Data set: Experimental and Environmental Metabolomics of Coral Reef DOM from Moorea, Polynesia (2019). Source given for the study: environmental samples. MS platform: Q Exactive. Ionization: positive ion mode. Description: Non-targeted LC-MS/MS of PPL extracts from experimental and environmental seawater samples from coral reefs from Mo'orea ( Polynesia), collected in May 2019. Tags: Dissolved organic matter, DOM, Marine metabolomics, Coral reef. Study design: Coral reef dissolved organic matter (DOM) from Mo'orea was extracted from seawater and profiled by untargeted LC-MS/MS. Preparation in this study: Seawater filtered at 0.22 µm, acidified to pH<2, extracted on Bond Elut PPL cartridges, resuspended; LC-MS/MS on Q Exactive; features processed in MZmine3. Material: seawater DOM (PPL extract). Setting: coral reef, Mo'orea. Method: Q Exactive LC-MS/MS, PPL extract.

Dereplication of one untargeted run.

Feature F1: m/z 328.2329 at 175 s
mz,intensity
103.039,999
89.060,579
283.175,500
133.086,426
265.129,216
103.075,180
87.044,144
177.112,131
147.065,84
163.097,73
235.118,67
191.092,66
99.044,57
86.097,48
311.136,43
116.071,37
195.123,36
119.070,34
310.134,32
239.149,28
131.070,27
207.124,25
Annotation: Ion C14H34NO7+, likely [M+NH4]+ of C14H30O7; structure open. Likely class: Organooxygen compounds.
Fragment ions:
- 87.044 C4H7O2+
- 89.060 C4H9O2+
- 99.044 C5H7O2+
- 103.039 C4H7O3+
- 103.075 C5H11O2+
- 133.086 C6H13O3+ loss of C8H21NO4
- 147.065 C6H11O4+ loss of C8H23NO3
- 163.097 C7H15O4+ loss of C7H19NO3
- 177.112 C8H17O4+ loss of C6H17NO3
- 283.175 C12H27O7+ loss of C2H7N

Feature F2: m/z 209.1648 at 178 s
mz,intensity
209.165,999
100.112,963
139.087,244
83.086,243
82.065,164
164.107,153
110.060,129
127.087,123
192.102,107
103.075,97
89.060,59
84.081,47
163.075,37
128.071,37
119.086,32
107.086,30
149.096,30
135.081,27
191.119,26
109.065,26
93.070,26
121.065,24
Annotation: Ion formula C12H21N2O+; adduct and structure open.
Fragment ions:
- 82.065 C5H8N+ loss of C7H13NO
- 83.086 C6H11+ loss of C6H10N2O
- 84.081 C5H10N+ loss of C7H11NO
- 100.112 C6H14N+ loss of C6H7NO
- 110.060 C6H8NO+ loss of C6H13N
- 127.087 C6H11N2O+ loss of C6H10
- 139.087 C7H11N2O+ loss of C5H10
- 164.107 C10H14NO+ loss of C2H7N
- 209.165 precursor

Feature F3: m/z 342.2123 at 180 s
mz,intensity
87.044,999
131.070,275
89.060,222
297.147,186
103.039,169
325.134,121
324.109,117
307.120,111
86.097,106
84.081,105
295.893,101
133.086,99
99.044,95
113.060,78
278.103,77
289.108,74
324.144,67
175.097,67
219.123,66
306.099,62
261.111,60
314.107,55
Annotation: Ion C14H32NO8+, likely [M+NH4]+ of C14H28O8; structure open.
Fragment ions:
- 87.044 C4H7O2+
- 89.060 C4H9O2+
- 99.044 C5H7O2+
- 103.039 C4H7O3+
- 113.060 C6H9O2+
- 131.070 C6H11O3+
- 133.086 C6H13O3+
- 175.097 C8H15O4+ loss of C6H17NO4

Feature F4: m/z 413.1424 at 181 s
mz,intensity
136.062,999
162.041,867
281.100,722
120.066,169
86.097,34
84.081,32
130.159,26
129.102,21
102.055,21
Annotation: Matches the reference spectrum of N6-Threonylcarbamoyladenosine. Formula C15H20N6O8, ion [M+H]+, structure CC(O)C(NC(=O)Nc1ncnc2c1ncn2C1OC(CO)C(O)C1O)C(=O)O. A positional isomer or stereoisomer could give the same spectrum. Belongs to Purine nucleosides.
Fragment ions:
- 102.055 C4H8NO2+
- 120.066 C4H10NO3+ (*NC(C(=O)O)C(C)O)
- 136.062 C5H6N5+ protonated adenine
- 162.041 C6H4N5O+
- 281.100 C10H13N6O4+ (*n1cnc2c(NC(=O)NC(C(=O)O)C(C)O)ncnc21)

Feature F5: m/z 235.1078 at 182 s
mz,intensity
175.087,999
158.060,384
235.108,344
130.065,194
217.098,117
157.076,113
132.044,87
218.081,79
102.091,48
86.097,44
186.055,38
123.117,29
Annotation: Ion C12H15N2O3+, likely [M+H]+ of C12H14N2O3; structure open.
Fragment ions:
- 130.065 C9H8N+ loss of C3H7NO3
- 132.044 C8H6NO+ loss of C4H9NO2
- 157.076 C10H9N2+ loss of C2H6O3
- 158.060 C10H8NO+ loss of C2H7NO2
- 175.087 C10H11N2O+ loss of C2H4O2
- 217.098 C12H13N2O2+ loss of H2O
- 218.081 C12H12NO3+ loss of NH3
- 235.108 precursor
Structure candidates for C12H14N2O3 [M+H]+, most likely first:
- COC(=O)C(N)CC1C(=O)Nc2ccccc21 (in silico): 0.15
- COC(=O)CC1c2ccccc2NC(=O)C1N: 0.05
- COC(=O)C1CC2c3ccccc3NOC2N1: 0.05
- COC(=O)C1CC2(O)c3ccccc3NC2N1: 0.05
- other: 0.70

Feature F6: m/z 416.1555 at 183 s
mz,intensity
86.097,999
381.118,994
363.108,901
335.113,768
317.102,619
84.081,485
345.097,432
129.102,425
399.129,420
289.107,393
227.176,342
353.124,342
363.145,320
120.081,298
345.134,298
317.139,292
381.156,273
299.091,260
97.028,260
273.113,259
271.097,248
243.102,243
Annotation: Ion formula C18H26NO10+; adduct and structure open.
Fragment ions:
- 97.028 C5H5O2+
- 243.102 C15H15O3+ loss of C3H11NO7
- 271.097 C16H15O4+ loss of C2H11NO6
- 273.113 C16H17O4+ loss of C2H9NO6
- 289.107 C16H17O5+ loss of C2H9NO5
- 299.091 C17H15O5+ loss of CH11NO5
- 317.102 C17H17O6+ loss of CH9NO4
- 335.113 C17H19O7+ loss of CH7NO3
- 345.097 C18H17O7+ loss of H9NO3
- 353.124 C17H21O8+ loss of CH5NO2
- 363.108 C18H19O8+ loss of 2 H2O + NH3
- 381.118 C18H21O9+ loss of H2O + NH3
- 399.129 C18H23O10+ loss of NH3

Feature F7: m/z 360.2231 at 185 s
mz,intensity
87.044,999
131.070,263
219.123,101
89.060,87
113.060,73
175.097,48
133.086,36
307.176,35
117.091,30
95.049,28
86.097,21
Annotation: Ion formula C14H34NO9+; adduct and structure open. Another ion of the same compound would help confirm this.
Fragment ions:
- 87.044 C4H7O2+
- 89.060 C4H9O2+
- 113.060 C6H9O2+
- 131.070 C6H11O3+
- 175.097 C8H15O4+ loss of C6H19NO5

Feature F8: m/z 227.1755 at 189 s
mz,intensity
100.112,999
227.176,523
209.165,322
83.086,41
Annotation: Ion formula C12H23N2O2+; adduct and structure open.
Fragment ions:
- 83.086 C6H11+ loss of C6H12N2O2
- 100.112 C6H14N+ loss of C6H9NO2
- 209.165 C12H21N2O+ loss of H2O
- 227.176 precursor
